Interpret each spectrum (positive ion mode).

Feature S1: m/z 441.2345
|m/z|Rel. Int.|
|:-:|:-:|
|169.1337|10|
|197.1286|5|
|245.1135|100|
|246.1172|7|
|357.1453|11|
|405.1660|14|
C20H33N4O7+; most likely C20H32N4O7 as [M+H]+. No structure assigned. Class: Polypeptides. Retention 40 s.
Peak assignments: 169.1337 = C9H17N2O+; 197.1286 = C10H17N2O2+; 245.1135 = C10H17N2O5+
Ranked candidates for C20H32N4O7 [M+H]+: CC(C)C(NC(=O)C1CCCN1)C(=O)N1CCCC1C(=O)NC(CCC(=O)O)C(=O)O (in silico) (14%); not listed (86%)

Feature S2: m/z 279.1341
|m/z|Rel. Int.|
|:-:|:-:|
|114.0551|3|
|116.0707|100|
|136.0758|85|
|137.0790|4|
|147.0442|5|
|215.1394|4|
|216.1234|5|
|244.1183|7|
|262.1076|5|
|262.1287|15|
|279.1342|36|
C14H19N2O4+; most likely C14H18N2O4 as [M+H]+. No structure assigned. Class: Carboxylic acids and derivatives. Retention 40 s.
Peak assignments: 116.0707 = C5H10NO2+; 147.0442 = C9H7O2+; 262.1076 = C14H16NO4+; 279.1342 = C14H19N2O4+ precursor
Ranked candidates for C14H18N2O4 [M+H]+: tyrosyl-proline, NC(Cc1ccc(O)cc1)C(=O)N1CCCC1C(=O)O (11%); not listed (89%)

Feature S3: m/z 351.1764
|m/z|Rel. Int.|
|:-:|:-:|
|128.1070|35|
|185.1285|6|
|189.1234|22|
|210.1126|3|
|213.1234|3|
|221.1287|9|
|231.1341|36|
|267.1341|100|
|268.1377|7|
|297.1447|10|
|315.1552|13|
C14H27N2O8+; most likely C14H26N2O8 as [M+H]+. No structure assigned. Retention 42 s.
Peak assignments: 128.1070 = C7H14NO+; 185.1285 = C9H17N2O2+; 189.1234 = C8H17N2O3+; 221.1287 = C12H17N2O2+; 231.1341 = C10H19N2O4+; 267.1341 = C13H19N2O4+; 297.1447 = C14H21N2O5+; 315.1552 = C14H23N2O6+

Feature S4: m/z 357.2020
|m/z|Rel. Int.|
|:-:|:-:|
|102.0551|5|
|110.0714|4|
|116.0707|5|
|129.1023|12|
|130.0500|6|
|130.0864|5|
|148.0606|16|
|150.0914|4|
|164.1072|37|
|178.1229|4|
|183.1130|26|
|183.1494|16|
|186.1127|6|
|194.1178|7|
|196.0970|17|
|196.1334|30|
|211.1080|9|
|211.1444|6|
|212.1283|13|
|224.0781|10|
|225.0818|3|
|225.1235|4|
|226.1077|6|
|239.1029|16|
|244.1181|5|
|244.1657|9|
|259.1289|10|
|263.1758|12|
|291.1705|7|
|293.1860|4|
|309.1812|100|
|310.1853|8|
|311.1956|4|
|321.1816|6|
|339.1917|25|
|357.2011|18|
Tentative composition C17H29N2O6+. Retention 43 s.
Peak assignments: 102.0551 = C4H8NO2+; 116.0707 = C5H10NO2+; 130.0500 = C5H8NO3+; 130.0864 = C6H12NO2+; 148.0606 = C5H10NO4+; 164.1072 = C10H14NO+; 183.1130 = C9H15N2O2+; 183.1494 = C10H19N2O+; 186.1127 = C9H16NO3+; 194.1178 = C11H16NO2+; 196.0970 = C10H14NO3+; 196.1334 = C11H18NO2+; 211.1080 = C10H15N2O3+; 211.1444 = C11H19N2O2+; 212.1283 = C11H18NO3+; 226.1077 = C11H16NO4+; 239.1029 = C11H15N2O4+; 244.1181 = C11H18NO5+; 259.1289 = C11H19N2O5+; 263.1758 = C15H23N2O2+; 291.1705 = C16H23N2O3+; 309.1812 = C16H25N2O4+; 311.1956 = C16H27N2O4+; 321.1816 = C17H25N2O4+; 339.1917 = C17H27N2O5+; 357.2011 = C17H29N2O6+ precursor

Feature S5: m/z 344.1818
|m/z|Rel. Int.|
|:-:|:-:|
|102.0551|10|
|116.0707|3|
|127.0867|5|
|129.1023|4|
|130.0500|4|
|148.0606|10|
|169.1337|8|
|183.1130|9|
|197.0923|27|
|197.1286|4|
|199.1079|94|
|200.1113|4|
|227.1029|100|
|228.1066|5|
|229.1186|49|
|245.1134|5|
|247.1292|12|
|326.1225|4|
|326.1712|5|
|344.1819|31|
C15H26N3O6+; most likely C15H25N3O6 as [M+H]+. No structure assigned. Class: Carboxylic acids and derivatives. Retention 44 s.
Peak assignments: 102.0551 = C4H8NO2+; 127.0867 = C6H11N2O+; 130.0500 = C5H8NO3+; 148.0606 = C5H10NO4+; 169.1337 = C9H17N2O+; 183.1130 = C9H15N2O2+; 197.0923 = C9H13N2O3+; 197.1286 = C10H17N2O2+; 199.1079 = C9H15N2O3+; 227.1029 = C10H15N2O4+; 229.1186 = C10H17N2O4+; 245.1134 = C10H17N2O5+; 247.1292 = C10H19N2O5+; 326.1712 = C15H24N3O5+; 344.1819 = C15H26N3O6+ precursor
Ranked candidates for C15H25N3O6 [M+H]+: Pro-Glu-Val, CC(C)C(NC(=O)C(CCC(=O)O)NC(=O)C1CCCN1)C(=O)O (43%); not listed (57%)

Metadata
Mass spectrometer: Q Exactive
Study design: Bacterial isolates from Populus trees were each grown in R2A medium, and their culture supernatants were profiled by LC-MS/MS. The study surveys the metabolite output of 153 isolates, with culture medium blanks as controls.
Sample: method: C18 reverse phase, positive mode, Q Exactive; run type: medium control; extract: methanol-water (1:1)
Dataset: Populus trees 153 microbial isolates
